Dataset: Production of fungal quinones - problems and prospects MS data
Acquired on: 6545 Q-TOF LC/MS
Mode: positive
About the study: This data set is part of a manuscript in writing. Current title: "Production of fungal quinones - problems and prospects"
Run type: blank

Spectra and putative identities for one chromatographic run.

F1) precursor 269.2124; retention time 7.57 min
55.0533; 132 (C4H7+)
57.0696; 257 (C4H9+)
67.0533; 178 (C5H7+)
71.0483; 134 (C4H7O+)
71.0853; 255 (C5H11+)
85.0998; 195
93.0691; 93 (C7H9+)
95.0849; 269 (C7H11+)
109.1009; 120 (C8H13+)
111.0804; 151 (C7H11O+)
121.1010; 895 (C9H13+)
135.1169; 376 (C10H15+)
145.1001; 196 (C11H13+)
149.1325; 145 (C11H17+)
155.1423; 394 (C10H19O+)
205.1948; 1000 (C15H25+ loss of CH2O2 + H2O)
212.0153; 88
215.1775; 286
223.2057; 223 (C15H27O+ loss of CH2O2)
233.1897; 457 (C16H25O+ loss of 2 H2O)
251.1998; 112 (C16H27O2+ loss of H2O)
269.2105; 195 (C16H29O3+ precursor)
Call: The ion is C16H29O3+. Estimated probability 0.99.

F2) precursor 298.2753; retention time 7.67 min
57.0691; 320 (C4H9+)
69.0691; 281 (C5H9+)
81.0685; 228
83.0854; 221 (C6H11+)
95.0844; 330 (C7H11+)
97.1005; 237 (C7H13+)
109.1005; 283 (C8H13+)
114.0910; 160
119.0839; 127
137.1322; 164 (C10H17+)
139.1113; 163 (C9H15O+)
155.1074; 141
155.1429; 136 (C10H19O+)
156.1384; 418 (C9H18NO+)
161.1316; 150 (C12H17+)
165.1266; 128
245.2264; 1000 (C18H29+ loss of 2 H2O + NH3)
263.2372; 488 (C18H31O+ loss of H2O + NH3)
280.2382; 137
280.2620; 491 (C18H34NO+ loss of H2O)
281.2466; 275 (C18H33O2+ loss of NH3)
298.2733; 145 (C18H36NO2+ precursor)
Call: The ion is C18H36NO2+. Estimated probability 1.00.

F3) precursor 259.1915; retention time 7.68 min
55.0531; 51 (C4H7+)
57.0691; 90 (C4H9+ (piece *CCCC))
101.0592; 230 (C5H9O2+ (piece *C(=O)OCCCC))
111.0434; 623 (C6H7O2+)
129.0546; 1000 (C6H9O3+)
185.1179; 119
Call: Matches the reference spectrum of dibutyladipate. Formula C14H26O4, ion [M+H]+, structure CCCCOC(=O)CCCCC(=O)OCCCC.

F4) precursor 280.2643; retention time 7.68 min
71.0853; 385 (C5H11+)
75.0254; 56
86.0608; 143
99.0810; 134 (C6H11O+)
109.0995; 381
133.0985; 89
135.1164; 562 (C10H15+)
149.1324; 112 (C11H17+)
150.0285; 121
151.1482; 60 (C11H19+)
161.1324; 107
198.1851; 91 (C12H24NO+ loss of C6H10)
223.1685; 86
245.2258; 1000 (C18H29+ loss of H2O + NH3)
263.2400; 307
280.2615; 206 (C18H34NO+ precursor)
Call: The ion is C18H34NO+. Estimated probability 0.99.

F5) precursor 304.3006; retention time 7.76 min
43.0533; 290 (C3H7+)
57.0692; 253 (C4H9+)
80.0492; 1000 (C5H6N+)
Call: [M]+ of C21H38N: Cetylpyridinium, CCCCCCCCCCCCCCCC[n+]1ccccc1, or an isomer much like it. Class: Pyridines and derivatives. Estimated probability 0.95.
Structure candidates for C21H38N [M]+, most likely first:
  Cetylpyridinium, CCCCCCCCCCCCCCCC[n+]1ccccc1 0.95
  none of these 0.05

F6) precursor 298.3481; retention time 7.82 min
40.0251; 94
41.0383; 286 (C3H5+)
43.0538; 540 (C3H7+)
46.0642; 530 (C2H8N+)
57.0691; 379 (C4H9+)
58.0654; 106 (C3H8N+)
67.0530; 154
74.0964; 1000 (C4H12N+)
81.0695; 284
91.0530; 138
244.8277; 277
Call: The ion is C20H44N+. Class: Organonitrogen compounds. Estimated probability 1.00.

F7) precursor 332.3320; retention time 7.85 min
58.0651; 151 (C3H8N+)
91.0533; 522 (C7H7+)
240.2688; 274 (C16H34N+ loss of C7H8)
332.3310; 1000 (C23H42N+ precursor)
Call: [M]+ of C23H42N: Benzyl-dimethyl-tetradecylammonium, CCCCCCCCCCCCCC[N+](C)(C)Cc1ccccc1, or an isomer much like it. Class: Benzene and substituted derivatives. Estimated probability 0.96.
Structure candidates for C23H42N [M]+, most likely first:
  Benzyl-dimethyl-tetradecylammonium, CCCCCCCCCCCCCC[N+](C)(C)Cc1ccccc1 0.96
  none of these 0.04

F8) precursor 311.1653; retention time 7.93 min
43.0533; 60
55.0534; 166 (C4H7+)
57.0695; 73 (C4H9+ (piece *C(C)(C)C))
77.0383; 603 (C6H5+ phenyl)
79.0539; 59 (C6H7+)
91.0533; 79 (C7H7+)
92.0254; 199 (C6H4O+•)
105.0696; 190 (C8H9+)
107.0480; 228 (C7H7O+ (piece *c1ccc(OC)cc1))
117.0695; 85 (C9H9+)
118.0777; 117 (C9H10+•)
131.0850; 54 (C10H11+)
133.0992; 80
135.0441; 1000 (C8H7O2+ methylenedioxybenzyl or methoxybenzoyl)
146.0723; 69
161.0956; 401 (C11H13O+ (piece *C(=O)c1ccc(C(C)(C)C)cc1))
Call: [M+H]+, C20H22O3, COc1ccc(C(=O)CC(=O)c2ccc(C(C)(C)C)cc2)cc1, Avobenzone [level 2] No standard was run, so an isomer is possible. (Phenylpropanoids and polyketides > Linear 1,3-diarylpropanoids)

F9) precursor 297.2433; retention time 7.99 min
41.0373; 139
43.0531; 174 (C3H7+)
55.0536; 411 (C4H7+)
57.0328; 124 (C3H5O+)
57.0694; 667 (C4H9+)
67.0534; 610 (C5H7+)
69.0690; 233 (C5H9+)
71.0854; 142 (C5H11+)
79.0536; 156 (C6H7+)
81.0698; 287 (C6H9+)
95.0847; 266 (C7H11+)
107.0843; 184 (C8H11+)
109.0997; 264
121.1014; 177 (C9H13+)
135.1165; 377 (C10H15+)
153.1272; 380 (C10H17O+)
169.1579; 121 (C11H21O+)
177.1270; 158
183.1374; 1000 (C11H19O2+)
251.2364; 155 (C17H31O+ loss of CH2O2)
279.2307; 118 (C18H31O2+ loss of H2O)
297.2397; 198 (C18H33O3+ precursor)
Call: The ion is C18H33O3+. Estimated probability 1.00.

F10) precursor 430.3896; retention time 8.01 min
57.0695; 79 (C4H9+)
311.2945; 1000 (C20H39O2+)
430.3890; 365 (C25H52NO4+ precursor)
Call: The ion is C25H52NO4+. Class: Fatty Acyls. Estimated probability 0.93.
Structure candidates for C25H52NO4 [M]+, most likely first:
  bis(2-hydroxyethyl)-methyl-(2-octadecanoyloxyethyl)azanium, CCCCCCCCCCCCCCCCCC(=O)OCC[N+](C)(CCO)CCO 0.36
  none of these 0.64

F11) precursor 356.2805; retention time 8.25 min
55.0522; 119
67.0536; 104 (C5H7+)
69.0689; 117 (C5H9+)
72.0894; 121
76.0379; 118
81.0696; 255 (C6H9+)
85.0637; 122 (C5H9O+)
95.0840; 294
97.1017; 247 (C7H13+)
98.0591; 165 (C5H8NO+)
109.0994; 107
111.1154; 299
127.1105; 122 (C8H15O+)
135.1163; 124 (C10H15+)
149.1318; 84 (C11H17+)
242.2769; 61
247.2425; 242
265.2521; 287 (C18H33O+ loss of C2H5NO3)
292.2656; 646
310.2731; 1000 (C19H36NO2+ loss of CH2O2)
338.2665; 141 (C20H36NO3+ loss of H2O)
356.2834; 98
Call: The ion is C20H38NO4+. Estimated probability 0.99.
Structure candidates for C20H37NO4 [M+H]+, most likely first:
  18-(carboxymethylamino)octadec-9-enoic acid, O=C(O)CCCCCCCC=CCCCCCCCCNCC(=O)O 0.23
  none of these 0.77

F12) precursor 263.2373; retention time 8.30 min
43.0531; 140 (C3H7+)
55.0531; 99 (C4H7+)
67.0535; 1000 (C5H7+)
71.0477; 390
71.0847; 162 (C5H11+)
81.0696; 750 (C6H9+)
91.1154; 159
95.0465; 298
99.0784; 453
105.0689; 375 (C8H9+)
111.1161; 108 (C8H15+)
133.0985; 767
137.1319; 305 (C10H17+)
145.1005; 312
150.1387; 76
161.1324; 323 (C12H17+)
181.1012; 109
221.8747; 106
245.2230; 132
Call: The ion is C18H31O+. Estimated probability 0.97.

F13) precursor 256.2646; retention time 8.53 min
41.0382; 448 (C3H5+)
43.0533; 1000 (C3H7+)
44.0126; 100 (CH2NO+)
55.0535; 241 (C4H7+)
57.0692; 537 (C4H9+)
69.0692; 96 (C5H9+)
72.0442; 42 (C3H6NO+)
74.0591; 110 (C3H8NO+)
88.0748; 81 (C4H10NO+)
102.0900; 68
Call: The ion is C16H34NO+. Estimated probability 1.00.

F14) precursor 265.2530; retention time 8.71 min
57.0691; 55 (C4H9+)
69.0692; 117 (C5H9+)
71.0832; 36
81.0698; 152 (C6H9+)
83.0860; 20 (C6H11+)
93.0689; 24 (C7H9+)
95.0846; 200 (C7H11+)
97.0996; 197
109.0992; 132
111.1160; 212 (C8H15+)
121.1009; 72 (C9H13+)
123.1141; 27
125.1314; 143 (C9H17+)
135.1162; 257 (C10H15+)
137.0947; 42 (C9H13O+)
137.1309; 33
141.1268; 34 (C9H17O+)
149.1328; 56 (C11H17+)
151.1483; 45 (C11H19+)
165.1663; 20
247.2413; 479 (C18H31+ loss of H2O)
265.2520; 1000 (C18H33O+ precursor)
Call: The ion is C18H33O+. Estimated probability 1.00.

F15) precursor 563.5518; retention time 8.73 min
43.0533; 356 (C3H7+)
55.0536; 297 (C4H7+)
57.0329; 191 (C3H5O+)
57.0692; 819 (C4H9+)
67.0535; 169 (C5H7+)
69.0692; 1000 (C5H9+)
71.0854; 417 (C5H11+)
81.0696; 424 (C6H9+)
83.0852; 790 (C6H11+)
95.0847; 271 (C7H11+)
97.0642; 407 (C6H9O+)
97.1004; 350 (C7H13+)
100.0749; 403 (C5H10NO+)
107.0850; 184 (C8H11+)
109.1004; 292 (C8H13+)
111.0797; 164 (C7H11O+)
111.1161; 344 (C8H15+)
114.0904; 183 (C6H12NO+)
121.1014; 270 (C9H13+)
123.1169; 171 (C9H15+)
135.1163; 430 (C10H15+)
149.1322; 181 (C11H17+)
Call: The ion is C36H71N2O2+. Class: Fatty Acyls. Estimated probability 1.00.

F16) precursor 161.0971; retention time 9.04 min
79.0538; 387 (C6H7+ loss of C5H6O)
91.0534; 879 (C7H7+ loss of C4H6O)
93.0686; 214 (C7H9+ loss of C4H4O)
103.0529; 96 (C8H7+ loss of C3H6O)
105.0693; 917 (C8H9+ loss of C3H4O)
105.1007; 48
118.0777; 1000 (C9H10+•)
133.0994; 397
146.0726; 401 (C10H10O+•)
161.0964; 877 (C11H13O+ precursor)
Call: The ion is C11H13O+. Estimated probability 1.00.

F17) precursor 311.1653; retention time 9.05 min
135.0438; 106 (C8H7O2+ methylenedioxybenzyl or methoxybenzoyl)
161.0963; 124 (C11H13O+ (piece *C(=O)c1ccc(C(C)(C)C)cc1))
177.0547; 10 (C10H9O3+ (piece *C(=O)CC(=O)c1ccc(OC)cc1))
203.1071; 10
255.1014; 9 (C16H15O3+ (piece *c1ccc(C(=O)CC(=O)c2ccc(OC)cc2)cc1))
311.1646; 1000 (C20H23O3+ precursor)
Call: Putatively Avobenzone (C20H22O3, [M+H]+): c1cc(C(=O)CC(=O)c2ccc(C(C)(C)C)cc2)ccc1OC

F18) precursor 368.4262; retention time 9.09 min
41.0384; 52 (C3H5+)
43.0532; 253 (C3H7+)
45.0565; 42
57.0692; 322 (C4H9+)
58.0651; 100 (C3H8N+)
60.0801; 1000 (C3H10N+)
71.0853; 118 (C5H11+)
368.4256; 389 (C25H54N+ precursor)
Call: The ion is C25H54N+. Class: Organonitrogen compounds. Estimated probability 0.97.

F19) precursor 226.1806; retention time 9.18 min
57.0641; 235
67.0530; 259 (C5H7+)
81.0691; 1000 (C6H9+)
83.0484; 438 (C5H7O+)
83.0839; 596
85.0635; 182 (C5H9O+)
93.0689; 474 (C7H9+)
95.0837; 852
112.1115; 497 (C7H14N+)
114.0897; 200
121.1033; 197
126.0912; 94 (C7H12NO+)
131.0837; 388
149.1324; 324 (C11H17+ loss of C2H7NO2)
173.1351; 94
184.9584; 89
185.1465; 150
185.9138; 115
191.1431; 118 (C13H19O+ loss of H2O + NH3)
208.1679; 119 (C13H22NO+ loss of H2O)
209.1523; 750 (C13H21O2+ loss of NH3)
226.1827; 220
Call: The ion is C13H24NO2+. Estimated probability 0.96.

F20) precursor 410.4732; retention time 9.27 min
41.0379; 109 (C3H5+)
43.0531; 492 (C3H7+)
46.0644; 124 (C2H8N+)
57.0691; 480 (C4H9+)
58.0651; 71 (C3H8N+)
71.0850; 517 (C5H11+)
296.3317; 55
298.3469; 1000 (C20H44N+)
Call: The ion is C28H60N+. Class: Organonitrogen compounds. Estimated probability 0.99.

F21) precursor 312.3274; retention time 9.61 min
41.0380; 99 (C3H5+)
43.0534; 1000 (C3H7+)
44.0127; 69 (CH2NO+)
55.0177; 89 (C3H3O+)
57.0325; 86 (C3H5O+)
57.0694; 426 (C4H9+)
60.0801; 88 (C3H10N+)
71.0851; 214 (C5H11+)
88.0745; 122 (C4H10NO+)
97.1002; 132 (C7H13+)
102.0899; 77
Call: C20H42NO+; most likely C20H41NO as [M+H]+. No structure assigned. Class: Fatty Acyls. Estimated probability 0.97.

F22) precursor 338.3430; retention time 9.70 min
43.0532; 246 (C3H7+)
55.0534; 311 (C4H7+)
57.0692; 971 (C4H9+)
67.0534; 253 (C5H7+)
69.0691; 1000 (C5H9+)
71.0851; 566 (C5H11+)
81.0696; 501 (C6H9+)
83.0851; 942 (C6H11+)
85.1005; 230 (C6H13+)
95.0846; 475 (C7H11+)
97.0642; 220 (C6H9O+)
97.1004; 918 (C7H13+)
100.0751; 343 (C5H10NO+)
109.1003; 399 (C8H13+)
111.0796; 276 (C7H11O+)
111.1160; 372 (C8H15+)
114.0905; 307 (C6H12NO+)
121.1008; 338 (C9H13+)
135.1164; 413 (C10H15+)
149.1326; 272 (C11H17+)
303.3046; 228 (C22H39+ loss of H2O + NH3)
338.3418; 306 (C22H44NO+ precursor)
Call: The ion is C22H44NO+. Class: Fatty Acyls. Estimated probability 1.00.

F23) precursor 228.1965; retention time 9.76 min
57.0688; 186 (C4H9+)
69.0691; 229 (C5H9+)
71.0477; 217
79.0535; 260 (C6H7+)
81.0690; 320 (C6H9+)
83.0484; 149 (C5H7O+)
83.0847; 398 (C6H11+)
93.0690; 133 (C7H9+)
95.0848; 1000 (C7H11+)
97.1003; 257 (C7H13+)
99.0433; 118 (C5H7O2+)
107.0839; 130
109.1002; 313 (C8H13+)
111.1169; 252 (C8H15+)
115.0755; 129 (C6H11O2+)
119.0854; 202 (C9H11+)
121.1010; 226 (C9H13+)
129.0898; 146 (C7H13O2+ loss of C6H13N)
133.1017; 166 (C10H13+ loss of C3H13NO2)
175.1483; 494 (C13H19+ loss of 2 H2O + NH3)
193.1588; 544 (C13H21O+ loss of H2O + NH3)
228.1969; 248 (C13H26NO2+ precursor)
Call: The ion is C13H26NO2+. Class: Fatty Acyls. Estimated probability 1.00.

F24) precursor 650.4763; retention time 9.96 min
44.0486; 213 (C2H6N+)
57.0691; 1000 (C4H9+)
67.0531; 246 (C5H7+)
69.0686; 197
71.0853; 663 (C5H11+)
81.0696; 439 (C6H9+)
86.0202; 47
95.0845; 771 (C7H11+)
98.9838; 184 (H4O4P+)
109.1001; 313 (C8H13+)
123.1173; 168 (C9H15+)
137.1325; 117 (C10H17+)
189.1320; 53
211.0498; 64
251.2341; 63
268.2594; 256
419.1745; 87
443.2630; 91
495.3065; 120 (C24H48O8P+)
509.4538; 335 (C32H61O4+)
554.8288; 131
606.4410; 124
Call: Level 3: PE 29:0 | C34H68NO8P | [M+H]+.

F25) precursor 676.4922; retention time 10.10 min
44.0492; 715 (C2H6N+)
57.0693; 1000 (C4H9+)
59.0488; 388 (C3H7O+)
71.0852; 975 (C5H11+)
81.0695; 624 (C6H9+)
83.0856; 571 (C6H11+)
95.0616; 223
95.0853; 259 (C7H11+)
97.0998; 567
109.1007; 550 (C8H13+)
111.1157; 246 (C8H15+)
121.1010; 497 (C9H13+)
123.1159; 299 (C9H15+)
135.1168; 372 (C10H15+)
137.1330; 163 (C10H17+)
151.1474; 266 (C11H19+)
219.2056; 160
299.2600; 188 (C21H33N+•)
309.2740; 259
420.2927; 350
535.4717; 655 (C34H63O4+)
551.4670; 198 (C34H63O5+)
Call: Fragments are those of a phosphatidylethanolamine. Mass fits PE 31:1, C36H70NO8P, as [M+H]+. Only the total of carbons and double bonds is known.
